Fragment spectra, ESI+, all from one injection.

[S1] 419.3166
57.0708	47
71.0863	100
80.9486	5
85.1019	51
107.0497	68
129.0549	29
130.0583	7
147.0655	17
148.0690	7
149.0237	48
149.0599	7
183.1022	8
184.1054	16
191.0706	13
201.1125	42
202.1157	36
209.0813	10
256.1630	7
Likely formula C26H42O4 ([M+H]+, ion C26H43O4+). It comes off at 1372 s. Collision energy 27.5.
Chance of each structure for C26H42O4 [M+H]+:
Diisononyl phthalate, CC(C)CCCCCCOC(=O)c1ccccc1C(=O)OCCCCCCC(C)C: 0.21
Bis(3,5,5-trimethylhexyl) phthalate, CC(CCOC(=O)c1ccccc1C(=O)OCCC(C)CC(C)(C)C)CC(C)(C)C: 0.07
Dinonyl phthalate, CCCCCCCCCOC(=O)c1ccccc1C(=O)OCCCCCCCCC: 0.05
bis(4,6-dimethylheptyl) benzene-1,2-dicarboxylate, CC(C)CC(C)CCCOC(=O)c1ccccc1C(=O)OCCCC(C)CC(C)C: 0.03
something else: 0.64
Peak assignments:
m/z 209.0813 C11H13O4+
m/z 201.1125 C10H17O4+
m/z 191.0706 C11H11O3+
m/z 183.1022 C10H15O3+
m/z 149.0599 C9H9O2+
m/z 149.0237 C8H5O3+
m/z 147.0655 C6H11O4+
m/z 129.0549 C6H9O3+
m/z 107.0497 C7H7O+
m/z 85.1019 C6H13+
m/z 71.0863 C5H11+
m/z 57.0708 C4H9+

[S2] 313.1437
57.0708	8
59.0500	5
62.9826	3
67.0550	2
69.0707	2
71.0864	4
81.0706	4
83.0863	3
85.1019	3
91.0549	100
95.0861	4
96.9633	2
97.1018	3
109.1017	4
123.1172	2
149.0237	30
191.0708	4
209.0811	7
Benzyl butyl phthalate, CCCCOC(=O)c1ccccc1C(=O)OCc1ccccc1 or a close isomer (C19H20O4, [M+H]+). It comes off at 1374 s. Collision energy 27.5.
Chance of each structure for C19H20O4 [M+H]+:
Benzyl butyl phthalate, CCCCOC(=O)c1ccccc1C(=O)OCc1ccccc1: 0.90
something else: 0.10
Peak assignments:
m/z 209.0811 C11H13O4+ (loss of C8H8)
m/z 191.0708 C11H11O3+ (loss of C8H10O)
m/z 149.0237 C8H5O3+ (loss of C11H16O)
m/z 95.0861 C7H11+
m/z 91.0549 C7H7+
m/z 81.0706 C6H9+
m/z 71.0864 C5H11+
m/z 59.0500 C3H7O+
m/z 57.0708 C4H9+

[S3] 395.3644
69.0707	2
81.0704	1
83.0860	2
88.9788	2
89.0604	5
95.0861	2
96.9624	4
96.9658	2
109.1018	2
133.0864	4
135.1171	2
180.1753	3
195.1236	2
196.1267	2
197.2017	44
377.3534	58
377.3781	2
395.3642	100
Tentative composition C24H47N2O2+. It comes off at 1374 s. Collision energy 27.5.
Peak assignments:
m/z 395.3642 precursor
m/z 377.3534 C24H45N2O+ (loss of H2O)
m/z 197.2017 C12H25N2+ (loss of C12H22O2)
m/z 180.1753 C12H22N+

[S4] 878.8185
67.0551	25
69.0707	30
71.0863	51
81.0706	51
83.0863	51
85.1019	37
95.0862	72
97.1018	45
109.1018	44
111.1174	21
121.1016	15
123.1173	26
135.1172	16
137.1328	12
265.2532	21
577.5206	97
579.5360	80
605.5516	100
Level 3: TG 52:1 | C55H104O6 | [M+NH4]+. It comes off at 1375 s. Collision energy 27.5.
Peak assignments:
m/z 605.5516 C39H73O4+
m/z 579.5360 C37H71O4+
m/z 577.5206 C37H69O4+
m/z 265.2532 C18H33O+
m/z 137.1328 C10H17+
m/z 135.1172 C10H15+
m/z 123.1173 C9H15+
m/z 121.1016 C9H13+
m/z 111.1174 C8H15+
m/z 109.1018 C8H13+
m/z 97.1018 C7H13+
m/z 95.0862 C7H11+
m/z 85.1019 C6H13+
m/z 83.0863 C6H11+
m/z 81.0706 C6H9+
m/z 71.0863 C5H11+
m/z 69.0707 C5H9+
m/z 67.0551 C5H7+

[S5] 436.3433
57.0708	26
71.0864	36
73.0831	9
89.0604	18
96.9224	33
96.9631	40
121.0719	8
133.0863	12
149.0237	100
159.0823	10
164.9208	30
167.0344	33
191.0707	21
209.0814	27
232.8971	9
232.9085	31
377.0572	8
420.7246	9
Likely formula C26H42O4 ([M+NH4]+, ion C26H46NO4+). Class: Benzene and substituted derivatives. It comes off at 1377 s. Collision energy 27.5.
Chance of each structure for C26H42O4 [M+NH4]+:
3-O-pentadecyl 1-O-propyl benzene-1,3-dicarboxylate, CCCCCCCCCCCCCCCOC(=O)c1cccc(C(=O)OCCC)c1: 0.15
CCCCCCCCCCCCCCCOC(=O)c1ccc(C(=O)OCCC)cc1 (in silico): 0.03
something else: 0.82
Peak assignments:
m/z 209.0814 C11H13O4+
m/z 191.0707 C11H11O3+
m/z 167.0344 C8H7O4+
m/z 149.0237 C8H5O3+
m/z 71.0864 C5H11+
m/z 57.0708 C4H9+

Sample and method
Species: Homo sapiens
Acquired on: Thermo Q Exactive Orbitrap
Extract: acetonitrile phase (polar lipids)
Clinical group: healthy
Material: adipose tissue
Sample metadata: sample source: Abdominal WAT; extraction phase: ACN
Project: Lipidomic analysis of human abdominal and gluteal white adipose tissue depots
